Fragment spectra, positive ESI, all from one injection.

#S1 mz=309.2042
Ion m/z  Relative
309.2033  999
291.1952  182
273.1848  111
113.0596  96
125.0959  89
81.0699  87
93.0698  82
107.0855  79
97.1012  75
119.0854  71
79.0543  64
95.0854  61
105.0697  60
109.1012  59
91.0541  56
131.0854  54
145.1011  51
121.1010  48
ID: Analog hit: FA 18:2;O3 | [M+H-2H2O]+ | delta +15.9949 | +O. Ion formula C18H29O4+. Probably an extra oxygen (hydroxylated or oxidized form); the site is not known. The scaffold is a hypothesis. RT = 3.6 min.
Peak formulas, by exact mass: 309.2033 = precursor; 291.1952 = C18H27O3+ (H2O lost); 273.1848 = C18H25O2+ (2 H2O lost); 145.1011 = C11H13+; 131.0854 = C10H11+; 125.0959 = C8H13O+; 119.0854 = C9H11+; 113.0596 = C6H9O2+; 109.1012 = C8H13+; 107.0855 = C8H11+; 105.0697 = C8H9+; 97.1012 = C7H13+; 95.0854 = C7H11+; 93.0698 = C7H9+; 91.0541 = C7H7+; 81.0699 = C6H9+; 79.0543 = C6H7+

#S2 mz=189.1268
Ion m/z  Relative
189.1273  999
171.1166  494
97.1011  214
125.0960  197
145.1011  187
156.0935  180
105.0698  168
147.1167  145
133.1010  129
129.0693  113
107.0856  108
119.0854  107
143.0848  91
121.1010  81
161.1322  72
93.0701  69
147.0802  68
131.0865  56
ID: The ion is C13H17O+. RT = 3.6 min.
Peak formulas, by exact mass: 189.1273 = precursor; 171.1166 = C13H15+ (H2O lost); 161.1322 = C12H17+ (CO lost); 156.0935 = C12H12+•; 147.1167 = C11H15+ (C2H2O lost); 147.0802 = C10H11O+ (C3H6 lost); 145.1011 = C11H13+ (C2H4O lost); 143.0848 = C11H11+ (C2H6O lost); 133.1010 = C10H13+ (C3H4O lost); 131.0865 = C10H11+ (C3H6O lost); 129.0693 = C10H9+ (C3H8O lost); 125.0960 = C8H13O+ (C5H4 lost); 119.0854 = C9H11+ (C4H6O lost); 107.0856 = C8H11+ (C5H6O lost); 105.0698 = C8H9+ (C5H8O lost); 97.1011 = C7H13+ (C6H4O lost); 93.0701 = C7H9+ (C6H8O lost)

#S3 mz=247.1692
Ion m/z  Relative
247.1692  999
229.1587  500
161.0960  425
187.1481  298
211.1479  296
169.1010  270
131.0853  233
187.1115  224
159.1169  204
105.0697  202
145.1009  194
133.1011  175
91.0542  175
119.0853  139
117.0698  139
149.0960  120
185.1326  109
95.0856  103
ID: The ion is C16H23O2+. RT = 3.7 min.
Peak formulas, by exact mass: 247.1692 = precursor; 229.1587 = C16H21O+ (H2O lost); 211.1479 = C16H19+ (2 H2O lost); 187.1481 = C14H19+ (C2H4O2 lost); 187.1115 = C13H15O+ (C3H8O lost); 185.1326 = C14H17+ (C2H6O2 lost); 169.1010 = C13H13+ (C3H10O2 lost); 161.0960 = C11H13O+ (C5H10O lost); 159.1169 = C12H15+ (C4H8O2 lost); 149.0960 = C10H13O+ (C6H10O lost); 145.1009 = C11H13+; 133.1011 = C10H13+; 131.0853 = C10H11+; 119.0853 = C9H11+; 117.0698 = C9H9+; 105.0697 = C8H9+; 95.0856 = C7H11+; 91.0542 = C7H7+

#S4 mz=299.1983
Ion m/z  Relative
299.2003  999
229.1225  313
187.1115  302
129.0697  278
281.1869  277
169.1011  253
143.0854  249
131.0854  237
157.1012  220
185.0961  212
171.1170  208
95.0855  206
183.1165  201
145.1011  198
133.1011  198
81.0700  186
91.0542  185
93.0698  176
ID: The ion is C20H27O2+. RT = 3.7 min.
Peak formulas, by exact mass: 299.2003 = precursor; 229.1225 = C15H17O2+ (C5H10 lost); 187.1115 = C13H15O+; 185.0961 = C13H13O+; 183.1165 = C14H15+; 171.1170 = C13H15+; 169.1011 = C13H13+; 157.1012 = C12H13+; 145.1011 = C11H13+; 143.0854 = C11H11+; 133.1011 = C10H13+; 131.0854 = C10H11+; 129.0697 = C10H9+; 95.0855 = C7H11+; 93.0698 = C7H9+; 91.0542 = C7H7+; 81.0700 = C6H9+

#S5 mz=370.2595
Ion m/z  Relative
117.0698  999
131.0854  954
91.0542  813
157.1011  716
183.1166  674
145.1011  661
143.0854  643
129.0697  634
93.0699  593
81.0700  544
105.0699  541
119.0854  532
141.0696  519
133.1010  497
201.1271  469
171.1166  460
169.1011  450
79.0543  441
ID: C20H36NO5+; most likely C20H32O5 as [M+NH4]+. No structure assigned. RT = 3.7 min.
Peak formulas, by exact mass: 201.1271 = C14H17O+; 183.1166 = C14H15+; 171.1166 = C13H15+; 169.1011 = C13H13+; 157.1011 = C12H13+; 145.1011 = C11H13+; 143.0854 = C11H11+; 141.0696 = C11H9+; 133.1010 = C10H13+; 131.0854 = C10H11+; 129.0697 = C10H9+; 119.0854 = C9H11+; 117.0698 = C9H9+; 105.0699 = C8H9+; 93.0699 = C7H9+; 91.0542 = C7H7+; 81.0700 = C6H9+; 79.0543 = C6H7+

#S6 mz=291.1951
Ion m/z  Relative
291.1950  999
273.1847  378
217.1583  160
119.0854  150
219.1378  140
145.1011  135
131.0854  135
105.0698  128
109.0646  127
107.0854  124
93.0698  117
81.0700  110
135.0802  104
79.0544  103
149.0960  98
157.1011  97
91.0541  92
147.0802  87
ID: The ion is C18H27O3+. RT = 3.7 min.
Peak formulas, by exact mass: 291.1950 = precursor; 273.1847 = C18H25O2+ (H2O lost); 219.1378 = C14H19O2+ (C4H8O lost); 217.1583 = C15H21O+ (C3H6O2 lost); 157.1011 = C12H13+; 149.0960 = C10H13O+; 147.0802 = C10H11O+; 145.1011 = C11H13+; 135.0802 = C9H11O+; 131.0854 = C10H11+; 119.0854 = C9H11+; 109.0646 = C7H9O+; 107.0854 = C8H11+; 105.0698 = C8H9+; 93.0698 = C7H9+; 91.0541 = C7H7+; 81.0700 = C6H9+; 79.0544 = C6H7+

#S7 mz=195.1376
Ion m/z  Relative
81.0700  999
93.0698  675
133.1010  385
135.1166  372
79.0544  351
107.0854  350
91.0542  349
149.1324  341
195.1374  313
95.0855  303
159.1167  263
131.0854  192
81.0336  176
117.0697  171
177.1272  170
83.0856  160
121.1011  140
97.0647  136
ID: The ion is C12H19O2+. RT = 3.6 min.
Peak formulas, by exact mass: 195.1374 = precursor; 177.1272 = C12H17O+ (H2O lost); 159.1167 = C12H15+ (2 H2O lost); 149.1324 = C11H17+ (CH2O2 lost); 135.1166 = C10H15+ (C2H4O2 lost); 133.1010 = C10H13+ (C2H6O2 lost); 131.0854 = C10H11+ (C2H8O2 lost); 117.0697 = C9H9+ (C3H10O2 lost); 107.0854 = C8H11+ (C4H8O2 lost); 97.0647 = C6H9O+ (C6H10O lost); 95.0855 = C7H11+; 93.0698 = C7H9+; 91.0542 = C7H7+; 83.0856 = C6H11+; 81.0700 = C6H9+; 81.0336 = C5H5O+; 79.0544 = C6H7+

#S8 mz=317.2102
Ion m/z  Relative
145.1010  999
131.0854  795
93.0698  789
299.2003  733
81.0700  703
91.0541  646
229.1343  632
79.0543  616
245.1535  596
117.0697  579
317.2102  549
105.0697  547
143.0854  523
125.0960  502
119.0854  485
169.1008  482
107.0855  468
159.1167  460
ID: The ion is C18H30NaO3+. Another ion of the same compound would help confirm this. RT = 3.6 min.
Peak formulas, by exact mass: 317.2102 = precursor; 169.1008 = C13H13+; 159.1167 = C12H15+; 145.1010 = C11H13+; 143.0854 = C11H11+; 131.0854 = C10H11+; 125.0960 = C8H13O+; 119.0854 = C9H11+; 117.0697 = C9H9+; 107.0855 = C8H11+; 105.0697 = C8H9+; 93.0698 = C7H9+; 91.0541 = C7H7+; 81.0700 = C6H9+; 79.0543 = C6H7+

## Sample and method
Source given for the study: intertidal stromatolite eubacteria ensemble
Acquired on: Q Exactive
Study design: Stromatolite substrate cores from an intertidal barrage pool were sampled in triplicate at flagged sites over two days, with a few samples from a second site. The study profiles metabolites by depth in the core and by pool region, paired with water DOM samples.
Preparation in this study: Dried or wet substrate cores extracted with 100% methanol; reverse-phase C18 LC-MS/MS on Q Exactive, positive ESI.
Setting: Middle of pool
Material: stromatolite substrate core
Extract: methanol (100%)
Time: day 2
Method: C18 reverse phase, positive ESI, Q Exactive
Core depth: middle
Data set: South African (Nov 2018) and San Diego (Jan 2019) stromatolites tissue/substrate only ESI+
